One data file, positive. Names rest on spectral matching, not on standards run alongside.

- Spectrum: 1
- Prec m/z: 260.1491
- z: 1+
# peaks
260.149 ... 100% [precursor],
98.059 ... 40% [C5H8NO+],
130.085 ... 30% [C6H12NO2+],
129.080 ... 9%,
143.109 ... 7%,
242.138 ... 4% [C12H20NO4+],
99.062 ... 4%,
213.159 ... 3%,
214.144 ... 3% [C11H20NO3+],
158.081 ... 3% [C7H12NO3+]
Result: Ion C12H22NO5+, likely [M+H]+ of C12H21NO5; structure open. Likely class: Carboxylic acids and derivatives. Estimated probability 0.95. Retention time: 2.8 min.

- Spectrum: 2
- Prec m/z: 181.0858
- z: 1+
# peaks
139.039 ... 100% [C7H7O3+],
121.028 ... 14% [C7H5O2+],
95.048 ... 13% [C6H7O+],
181.088 ... 7%,
140.039 ... 5%
Result: Ion C10H13O3+, likely [M+H]+ of C10H12O3; structure open. Likely class: Benzene and substituted derivatives. Estimated probability 0.96. Retention time: 4.4 min.
Ranked candidates for C10H12O3 [M+H]+: Propylparaben, CCCOC(=O)c1ccc(O)cc1: 0.35; Isopropylparaben, CC(C)OC(=O)c1ccc(O)cc1: 0.26; 4-Propoxybenzoic acid, CCCOc1ccc(C(=O)O)cc1: 0.05; 4-Isopropoxybenzoic acid, CC(C)Oc1ccc(C(=O)O)cc1: 0.04; none of these: 0.30

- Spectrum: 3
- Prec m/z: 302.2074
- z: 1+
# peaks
159.076 ... 100% [C6H11N2O3+],
285.181 ... 90% [C14H25N2O4+],
286.187 ... 33%,
113.070 ... 19% [C5H9N2O+],
300.144 ... 13%,
137.118 ... 10%,
127.108 ... 9%,
160.079 ... 8%,
285.112 ... 8%,
267.170 ... 8% [C14H23N2O3+]
Result: Ion C14H28N3O4+, likely [M+H]+ of C14H27N3O4; structure open. Likely class: Carboxylic acids and derivatives. Estimated probability 0.91. Retention time: 3.8 min.

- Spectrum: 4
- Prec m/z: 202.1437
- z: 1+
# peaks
76.039 ... 100% [C2H6NO2+],
127.111 ... 71% [C8H15O+ (*C(=O)CCCCCCC)],
202.142 ... 29% [precursor],
109.098 ... 5%,
156.143 ... 4%,
128.113 ... 4%,
130.085 ... 3%,
184.091 ... 3%
Result: Putatively Capryloylglycine (C10H19NO3, [M+H]+): CCCCCCCC(=O)NCC(=O)O. Class: Carboxylic acids and derivatives. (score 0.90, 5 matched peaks). Retention time: 4.0 min.

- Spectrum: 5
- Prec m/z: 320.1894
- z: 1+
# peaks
166.053 ... 100% [C5H12NO3S+],
256.190 ... 89% [C14H26NO3+],
320.192 ... 26%,
149.025 ... 13%,
257.194 ... 13%,
167.058 ... 11%,
75.026 ... 9% [C3H7S+],
180.176 ... 7%,
210.187 ... 7%,
302.172 ... 6%
Result: Ion C15H30NO4S+, likely [M+H]+ of C15H29NO4S; structure open. Likely class: Carboxylic acids and derivatives. Estimated probability 0.94. Retention time: 4.5 min.
Ranked candidates for C15H29NO4S [M+H]+: 2-(decanoylamino)-4-methylsulfinylbutanoic acid, CCCCCCCCCC(=O)NC(CCS(C)=O)C(=O)O (in silico): 0.16; none of these: 0.84

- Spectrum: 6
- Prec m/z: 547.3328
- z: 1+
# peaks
547.333 ... 100% [precursor],
133.085 ... 85% [C6H13O3+],
89.059 ... 58% [C4H9O2+],
177.112 ... 48% [C8H17O4+],
221.139 ... 17%,
265.165 ... 9% [C12H25O6+],
134.090 ... 7%,
309.191 ... 6% [C14H29O7+],
175.098 ... 6%,
87.044 ... 5% [C4H7O2+]
Result: The ion is C24H51O13+. Likely class: Organooxygen compounds. Estimated probability 0.99. Retention time: 3.1 min.

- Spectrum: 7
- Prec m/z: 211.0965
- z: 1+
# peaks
211.096 ... 100% [precursor],
153.054 ... 25% [C8H9O3+],
121.028 ... 23% [C7H5O2+],
193.085 ... 11% [C11H13O3+],
179.069 ... 4% [C10H11O3+],
121.064 ... 3% [C8H9O+],
109.064 ... 3% [C7H9O+],
161.060 ... 3%,
122.031 ... 2%,
91.053 ... 1% [C7H7+]
Result: Ion C11H15O4+, likely [M+H]+ of C11H14O4; structure open. Likely class: Benzene and substituted derivatives. Estimated probability 0.99. Retention time: 3.8 min.
Ranked candidates for C11H14O4 [M+H]+: methyl 4-(2-hydroxypropoxy)benzoate, COC(=O)c1ccc(OCC(C)O)cc1: 0.40; none of these: 0.60

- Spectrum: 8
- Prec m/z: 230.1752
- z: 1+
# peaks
76.038 ... 100% [C2H6NO2+],
155.143 ... 72% [C10H19O+],
230.176 ... 25% [precursor],
95.085 ... 9% [C7H11+],
85.100 ... 7% [C6H13+],
137.132 ... 6% [C10H17+],
81.069 ... 5%,
156.145 ... 4%,
184.170 ... 3%
Result: C12H23NO3, [M+H]+: Gly-C10:0 or an isomer (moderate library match). CCCCCCCCCC(=O)NCC(=O)O. Belongs to Organic acids and derivatives > Carboxylic acids and derivatives. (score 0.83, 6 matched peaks). Retention time: 4.8 min.

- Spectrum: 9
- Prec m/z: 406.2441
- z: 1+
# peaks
149.133 ... 100% [C11H17+],
329.195 ... 46% [C17H29O6+],
150.136 ... 10%,
107.085 ... 9% [C8H11+],
269.177 ... 8%,
330.200 ... 7%,
93.069 ... 6% [C7H9+],
121.105 ... 5%,
209.154 ... 3%
Result: Ion C19H36NO8+, likely [M+NH4]+ of C19H32O8; structure open. Likely class: Carboxylic acids and derivatives. Estimated probability 0.99. Retention time: 5.4 min.

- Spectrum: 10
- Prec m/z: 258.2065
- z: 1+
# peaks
132.102 ... 100% [C6H14NO2+],
86.096 ... 71% [C5H12N+],
212.202 ... 16%,
127.111 ... 14% [C8H15O+],
258.205 ... 14% [precursor],
133.102 ... 5%,
213.206 ... 5%
Result: Ion C14H28NO3+, likely [M+H]+ of C14H27NO3; structure open. Likely class: Carboxylic acids and derivatives. Estimated probability 1.00. Retention time: 5.1 min.
Ranked candidates for C14H27NO3 [M+H]+: Leu-C8:0, CCCCCCCC(=O)NC(CC(C)C)C(=O)O: 0.14; 3-methyl-2-(octanoylamino)pentanoic acid, CCCCCCCC(=O)NC(C(=O)O)C(C)CC (in silico): 0.06; none of these: 0.80

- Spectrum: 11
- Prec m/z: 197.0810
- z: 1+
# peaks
197.081 ... 100% [precursor],
121.028 ... 50% [C7H5O2+],
139.039 ... 42% [C7H7O3+],
179.071 ... 20%,
95.048 ... 15% [C6H7O+],
135.081 ... 15% [C9H11O+],
77.037 ... 11%,
107.048 ... 10%,
161.070 ... 8%,
179.147 ... 8%
Result: The ion is C10H13O4+. May be an in-source fragment. Estimated probability 0.98. Retention time: 4.7 min.

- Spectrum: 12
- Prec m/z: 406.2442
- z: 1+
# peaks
149.132 ... 100% [C11H17+],
329.195 ... 64% [C17H29O6+],
107.085 ... 20% [C8H11+],
150.136 ... 13%,
330.202 ... 13%,
327.214 ... 10% [C18H31O5+],
93.071 ... 7%,
209.152 ... 6% [C13H21O2+],
167.141 ... 4%,
207.176 ... 4%
Result: Ion C19H36NO8+, likely [M+NH4]+ of C19H32O8; structure open. Likely class: Carboxylic acids and derivatives. Estimated probability 0.97. Retention time: 5.3 min.

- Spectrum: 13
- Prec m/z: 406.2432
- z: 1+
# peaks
149.132 ... 100% [C11H17+],
329.197 ... 42%,
150.135 ... 15%,
107.085 ... 15% [C8H11+],
269.177 ... 11% [C18H23NO+•],
330.203 ... 10%,
93.069 ... 9% [C7H9+],
167.145 ... 5%
Result: Ion C19H36NO8+, likely [M+NH4]+ of C19H32O8; structure open. Likely class: Carboxylic acids and derivatives. Estimated probability 0.98. Retention time: 5.4 min.

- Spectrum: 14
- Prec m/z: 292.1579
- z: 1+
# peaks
228.159 ... 100% [C12H22NO3+],
166.052 ... 92% [C5H12NO3S+],
292.157 ... 36% [precursor],
229.163 ... 17%,
182.155 ... 16%,
149.027 ... 12% [C5H9O3S+],
274.148 ... 9%,
167.055 ... 8%,
127.111 ... 7% [C8H15O+],
75.026 ... 6% [C3H7S+]
Result: Ion C13H26NO4S+, likely [M+H]+ of C13H25NO4S; structure open. Likely class: Carboxylic acids and derivatives. Estimated probability 0.95. Retention time: 3.8 min.
Ranked candidates for C13H25NO4S [M+H]+: CCCCCCCC(=O)NC(CCS(C)=O)C(=O)O (in silico): 0.22; none of these: 0.78

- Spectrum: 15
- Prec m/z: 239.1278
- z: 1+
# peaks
197.080 ... 100% [C10H13O4+],
139.039 ... 18% [C7H7O3+],
179.070 ... 17% [C10H11O3+],
121.028 ... 10% [C7H5O2+],
239.128 ... 9% [precursor],
198.085 ... 6%,
107.048 ... 5%,
95.048 ... 4% [C6H7O+],
135.081 ... 3%
Result: Ion C13H19O4+, likely [M+H]+ of C13H18O4; structure open. Likely class: Benzene and substituted derivatives. Estimated probability 0.99. Retention time: 4.7 min.
Ranked candidates for C13H18O4 [M+H]+: propan-2-yl 4-(3-hydroxypropoxy)benzoate, CC(C)OC(=O)c1ccc(OCCCO)cc1: 0.17; none of these: 0.83

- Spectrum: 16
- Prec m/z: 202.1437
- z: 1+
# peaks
76.039 ... 100% [C2H6NO2+],
127.111 ... 73% [C8H15O+ (*C(=O)CCCCCCC)],
202.144 ... 25% [precursor],
109.100 ... 6% [C8H13+],
128.115 ... 4%
Result: C10H19NO3, seen as [M+H]+. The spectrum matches Capryloylglycine, CCCCCCCC(=O)NCC(=O)O (MSI level 2). (Carboxylic acids and derivatives). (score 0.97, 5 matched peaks). Retention time: 4.0 min.

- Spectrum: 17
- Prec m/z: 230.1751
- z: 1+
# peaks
76.039 ... 100% [C2H6NO2+],
155.143 ... 91% [C10H19O+],
230.176 ... 34% [precursor],
95.085 ... 16% [C7H11+],
85.101 ... 16% [C6H13+],
81.070 ... 10% [C6H9+],
156.143 ... 9%,
137.134 ... 7%
Result: Tentative: Gly-C10:0 (C12H23NO3, [M+H]+), CCCCCCCCCC(=O)NCC(=O)O, or a close isomer. (Organic acids and derivatives > Carboxylic acids and derivatives). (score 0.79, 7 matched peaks). Retention time: 4.8 min.

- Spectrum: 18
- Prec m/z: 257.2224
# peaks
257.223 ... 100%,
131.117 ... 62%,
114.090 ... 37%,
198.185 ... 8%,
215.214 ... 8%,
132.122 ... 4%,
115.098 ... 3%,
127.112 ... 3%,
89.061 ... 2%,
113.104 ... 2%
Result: Not annotated. Retention time: 4.1 min.

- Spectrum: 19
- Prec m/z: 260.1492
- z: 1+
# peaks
260.149 ... 100% [precursor],
98.059 ... 34% [C5H8NO+],
130.085 ... 26% [C6H12NO2+],
143.106 ... 6% [C8H15O2+],
129.076 ... 5%,
112.073 ... 4%,
99.063 ... 4%,
131.087 ... 3%,
86.096 ... 2% [C5H12N+],
226.122 ... 2%
Result: Ion C12H22NO5+, likely [M+H]+ of C12H21NO5; structure open. Likely class: Carboxylic acids and derivatives. Estimated probability 0.91. Retention time: 2.8 min.

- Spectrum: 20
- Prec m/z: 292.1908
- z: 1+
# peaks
166.086 ... 100% [C9H12NO2+ (*NC(Cc1ccccc1)C(=O)O)],
120.080 ... 82% [C8H10N+ phenylalanine immonium],
167.088 ... 12%,
292.192 ... 8% [precursor],
127.111 ... 7% [C8H15O+ (*C(=O)CCCCCCC)],
121.084 ... 7%,
246.187 ... 3%
Result: Putatively Phe-C8:0 (C17H25NO3, [M+H]+): CCCCCCCC(=O)NC(Cc1ccccc1)C(=O)O. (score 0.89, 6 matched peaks). Retention time: 5.2 min.

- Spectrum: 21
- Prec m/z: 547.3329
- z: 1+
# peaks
547.332 ... 100% [precursor],
133.085 ... 85% [C6H13O3+],
89.059 ... 64% [C4H9O2+],
177.112 ... 57% [C8H17O4+],
221.138 ... 20% [C10H21O5+],
265.164 ... 11% [C12H25O6+],
309.191 ... 6% [C14H29O7+],
503.306 ... 6% [C22H47O12+],
87.044 ... 6% [C4H7O2+],
178.115 ... 5%
Result: The ion is C24H51O13+. Likely class: Organooxygen compounds. Estimated probability 0.99. Retention time: 3.1 min.

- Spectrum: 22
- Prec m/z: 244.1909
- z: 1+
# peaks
118.086 ... 100% [C5H12NO2+],
127.111 ... 20% [C8H15O+],
198.187 ... 11%,
244.190 ... 10% [precursor],
226.181 ... 7%
Result: Ion C13H26NO3+, likely [M+H]+ of C13H25NO3; structure open. Likely class: Carboxylic acids and derivatives. Estimated probability 0.98. Retention time: 4.8 min.
Ranked candidates for C13H25NO3 [M+H]+: 2-(octanoylamino)pentanoic acid, CCCCCCCC(=O)NC(CCC)C(=O)O: 0.41; Val-C8:0, CCCCCCCC(=O)NC(C(=O)O)C(C)C: 0.21; none of these: 0.38

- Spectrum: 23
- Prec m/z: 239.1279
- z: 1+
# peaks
197.080 ... 100% [C10H13O4+],
139.038 ... 35% [C7H7O3+],
179.070 ... 16% [C10H11O3+],
198.083 ... 10%,
121.027 ... 9% [C7H5O2+],
95.049 ... 7% [C6H7O+],
135.079 ... 7% [C9H11O+],
239.128 ... 6% [precursor],
107.049 ... 5% [C7H7O+]
Result: Ion C13H19O4+, likely [M+H]+ of C13H18O4; structure open. Likely class: Benzene and substituted derivatives. Estimated probability 0.99. Retention time: 4.7 min.
Ranked candidates for C13H18O4 [M+H]+: propan-2-yl 4-(3-hydroxypropoxy)benzoate, CC(C)OC(=O)c1ccc(OCCCO)cc1: 0.17; none of these: 0.83

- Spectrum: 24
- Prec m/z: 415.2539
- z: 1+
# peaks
133.085 ... 100% [C6H13O3+ (*CCOCCOCCO)],
415.253 ... 98% [precursor],
89.059 ... 90% [C4H9O2+ (*CCOCCO)],
177.112 ... 50% [C8H17O4+ (*CCOCCOCCOCCO)],
221.138 ... 16% [C10H21O5+ (*CCOCCOCCOCCOCCO)],
371.225 ... 8% [C16H35O9+],
327.201 ... 6% [C14H31O8+ (*OCCOCCOCCOCCOCCOCCOCCO)],
265.165 ... 6%,
134.089 ... 5%,
90.062 ... 4%
Result: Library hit: Nonaethylene glycol; C18H38O10; [M+H]+; OCCOCCOCCOCCOCCOCCOCCOCCOCCO. Class: Organic oxygen compounds > Organooxygen compounds. Retention time: 2.9 min.

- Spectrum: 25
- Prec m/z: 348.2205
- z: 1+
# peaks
166.053 ... 100% [C5H12NO3S+],
284.222 ... 94% [C16H30NO3+],
348.221 ... 45% [precursor],
238.216 ... 14% [C15H28NO+],
285.225 ... 14%,
330.210 ... 10%,
149.026 ... 9% [C5H9O3S+],
208.206 ... 4% [C14H26N+],
167.056 ... 4%,
75.025 ... 4% [C3H7S+]
Result: Ion C17H34NO4S+, likely [M+H]+ of C17H33NO4S; structure open. Likely class: Carboxylic acids and derivatives. Estimated probability 0.99. Retention time: 5.1 min.
Ranked candidates for C17H33NO4S [M+H]+: 2-(dodecanoylamino)-4-methylsulfinylbutanoic acid, CCCCCCCCCCCC(=O)NC(CCS(C)=O)C(=O)O (in silico): 0.15; none of these: 0.85

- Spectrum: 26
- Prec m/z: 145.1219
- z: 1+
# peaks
145.122 ... 100% [precursor],
89.059 ... 44%,
103.075 ... 21% [C5H11O2+],
75.043 ... 5% [C3H7O2+],
83.048 ... 3% [C5H7O+],
109.099 ... 3%,
101.059 ... 3% [C5H9O2+],
125.096 ... 2%,
97.064 ... 2% [C6H9O+],
107.069 ... 2%
Result: Ion C8H17O2+, likely [M+H]+ of C8H16O2; structure open. Likely class: Fatty Acyls. Estimated probability 0.97. Retention time: 4.8 min.
Ranked candidates for C8H16O2 [M+H]+: octanoate, CCCCCCCC(=O)O: 0.23; 6-Methylheptanoic acid, CC(C)CCCCC(=O)O: 0.05; Methyl heptanoate, CCCCCCC(=O)OC: 0.04; none of these: 0.68

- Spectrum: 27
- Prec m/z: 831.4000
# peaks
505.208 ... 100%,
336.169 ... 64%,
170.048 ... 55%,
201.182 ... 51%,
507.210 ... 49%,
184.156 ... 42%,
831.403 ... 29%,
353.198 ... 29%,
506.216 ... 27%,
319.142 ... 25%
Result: Unknown. Retention time: 5.6 min.

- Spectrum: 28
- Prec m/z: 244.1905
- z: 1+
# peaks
118.086 ... 100% [C5H12NO2+],
244.191 ... 22% [precursor],
127.111 ... 18% [C8H15O+],
198.185 ... 15% [C12H24NO+],
119.090 ... 7%,
226.179 ... 5% [C13H24NO2+],
128.115 ... 4%
Result: Ion C13H26NO3+, likely [M+H]+ of C13H25NO3; structure open. Likely class: Carboxylic acids and derivatives. Estimated probability 0.99. Retention time: 4.8 min.
Ranked candidates for C13H25NO3 [M+H]+: 2-(octanoylamino)pentanoic acid, CCCCCCCC(=O)NC(CCC)C(=O)O: 0.41; Val-C8:0, CCCCCCCC(=O)NC(C(=O)O)C(C)C: 0.21; none of these: 0.38

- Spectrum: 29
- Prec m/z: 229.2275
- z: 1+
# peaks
229.228 ... 100% [precursor],
86.096 ... 17% [C5H12N+ (*CCCCCN)],
212.201 ... 12% [C13H26NO+],
103.122 ... 3% [C5H15N2+ (*NCCCCCN)],
127.110 ... 3%,
144.138 ... 1% [C8H18NO+ (*NC(=O)CCCCCCC)],
97.074 ... 1%,
213.205 ... 1%,
214.767 ... 1%,
151.075 ... 1%
Result: Level 2: C13H28N2O | [M+H]+ | CCCCCCCC(=O)NCCCCCN. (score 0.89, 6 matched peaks). Retention time: 3.7 min.

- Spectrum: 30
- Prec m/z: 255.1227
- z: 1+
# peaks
179.070 ... 100% [C10H11O3+],
121.028 ... 46% [C7H5O2+],
180.073 ... 15%,
122.031 ... 4%,
197.083 ... 3%
Result: Ion C13H19O5+, likely [M+H]+ of C13H18O5; structure open. Likely class: Benzene and substituted derivatives. Estimated probability 0.94. Retention time: 3.4 min.
Ranked candidates for C13H18O5 [M+H]+: 3-hydroxypropyl 4-(3-hydroxypropoxy)benzoate, O=C(OCCCO)c1ccc(OCCCO)cc1: 0.21; none of these: 0.79

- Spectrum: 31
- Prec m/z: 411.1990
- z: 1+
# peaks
411.200 ... 100% [precursor],
351.177 ... 14% [C17H28NaO6+],
149.132 ... 14% [C11H17+],
409.217 ... 7%,
107.086 ... 3% [C8H11+],
291.158 ... 3% [C17H23O4+],
150.136 ... 2%,
349.202 ... 2%,
93.069 ... 2% [C7H9+],
352.179 ... 2%
Result: Ion C19H32NaO8+, likely [M+Na]+ of C19H32O8; structure open. Likely class: Carboxylic acids and derivatives. Estimated probability 0.97. Retention time: 5.4 min.

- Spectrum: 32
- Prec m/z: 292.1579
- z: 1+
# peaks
228.159 ... 100% [C12H22NO3+],
166.053 ... 73% [C5H12NO3S+],
292.158 ... 24% [precursor],
149.028 ... 15%,
182.154 ... 13% [C11H20NO+],
229.161 ... 8%,
75.025 ... 7%,
127.111 ... 6% [C8H15O+],
152.143 ... 5% [C10H18N+],
167.055 ... 5%
Result: Ion C13H26NO4S+, likely [M+H]+ of C13H25NO4S; structure open. Likely class: Carboxylic acids and derivatives. Estimated probability 0.94. Retention time: 3.8 min.
Ranked candidates for C13H25NO4S [M+H]+: CCCCCCCC(=O)NC(CCS(C)=O)C(=O)O (in silico): 0.22; none of these: 0.78

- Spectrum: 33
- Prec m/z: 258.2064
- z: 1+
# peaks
76.039 ... 100% [C2H6NO2+],
183.174 ... 50% [C12H23O+],
258.205 ... 22% [precursor],
95.085 ... 12% [C7H11+],
109.101 ... 11% [C8H13+],
85.101 ... 9% [C6H13+],
184.177 ... 8%,
83.085 ... 5% [C6H11+],
165.166 ... 4%
Result: C14H27NO3, [M+H]+: N-Lauroylglycine or an isomer (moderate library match). CCCCCCCCCCCC(=O)NCC(=O)O Branching and double-bond position are not determined by this spectrum. Compound class: Carboxylic acids and derivatives. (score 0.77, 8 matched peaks). Retention time: 5.5 min.

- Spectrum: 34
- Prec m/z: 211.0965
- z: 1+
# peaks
211.096 ... 100% [precursor],
121.028 ... 23% [C7H5O2+],
153.054 ... 21% [C8H9O3+],
193.086 ... 13% [C11H13O3+],
179.071 ... 11% [C10H11O3+],
121.064 ... 7% [C8H9O+],
109.064 ... 6% [C7H9O+],
161.058 ... 5%,
122.031 ... 2%,
194.089 ... 1%
Result: Ion C11H15O4+, likely [M+H]+ of C11H14O4; structure open. Likely class: Benzene and substituted derivatives. Estimated probability 0.99. Retention time: 3.8 min.
Ranked candidates for C11H14O4 [M+H]+: methyl 4-(2-hydroxypropoxy)benzoate, COC(=O)c1ccc(OCC(C)O)cc1: 0.40; none of these: 0.60

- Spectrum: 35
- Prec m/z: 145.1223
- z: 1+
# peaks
145.122 ... 100% [precursor],
89.060 ... 39%,
103.076 ... 18% [C5H11O2+],
75.043 ... 4% [C3H7O2+],
83.048 ... 3% [C5H7O+],
107.070 ... 2%,
87.043 ... 2% [C4H7O2+],
90.064 ... 2%,
104.079 ... 2%,
109.100 ... 1%
Result: Ion C8H17O2+, likely [M+H]+ of C8H16O2; structure open. Likely class: Fatty Acyls. Estimated probability 0.97. Retention time: 4.8 min.
Ranked candidates for C8H16O2 [M+H]+: octanoate, CCCCCCCC(=O)O: 0.23; 6-Methylheptanoic acid, CC(C)CCCCC(=O)O: 0.05; Methyl heptanoate, CCCCCCC(=O)OC: 0.04; none of these: 0.68

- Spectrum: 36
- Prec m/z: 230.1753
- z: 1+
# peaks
76.039 ... 100% [C2H6NO2+],
155.143 ... 72% [C10H19O+],
230.174 ... 21% [precursor],
85.099 ... 12%,
95.085 ... 10% [C7H11+],
81.068 ... 4%
Result: Tentative: Gly-C10:0 (C12H23NO3, [M+H]+), C(C)CCCCCCCC(=O)NCC(=O)O, or a close isomer. Belongs to Organic acids and derivatives > Carboxylic acids and derivatives. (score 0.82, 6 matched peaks). Retention time: 4.9 min.

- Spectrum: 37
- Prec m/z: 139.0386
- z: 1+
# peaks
139.039 ... 100% [precursor],
95.049 ... 28% [C6H7O+],
121.027 ... 23% [C7H5O2+],
124.114 ... 2%,
88.076 ... 1%,
111.081 ... 1%,
96.053 ... 1%,
111.967 ... 1%,
79.017 ... 1%,
120.043 ... 1%
Result: The ion is C7H7O3+. Estimated probability 0.98. Retention time: 4.4 min.

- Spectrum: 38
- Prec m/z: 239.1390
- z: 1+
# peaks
239.139 ... 100% [precursor],
125.070 ... 24% [C6H9N2O+],
193.133 ... 9% [C11H17N2O+],
197.128 ... 5% [C10H17N2O2+],
83.060 ... 3% [C4H7N2+],
126.075 ... 1%,
192.147 ... 1%,
194.136 ... 1%,
198.134 ... 1%
Result: Ion C12H19N2O3+, likely [M+H]+ of C12H18N2O3; structure open. Likely class: Carboxylic acids and derivatives. Estimated probability 0.87. Retention time: 3.6 min.

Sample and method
Organism or sample type: Homo sapiens
MS platform: maXis
Study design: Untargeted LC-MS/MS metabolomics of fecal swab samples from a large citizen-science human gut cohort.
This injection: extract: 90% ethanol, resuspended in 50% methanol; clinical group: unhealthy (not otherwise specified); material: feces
Project: AmericanGut3K dataset
Tags: Fecal
MassIVE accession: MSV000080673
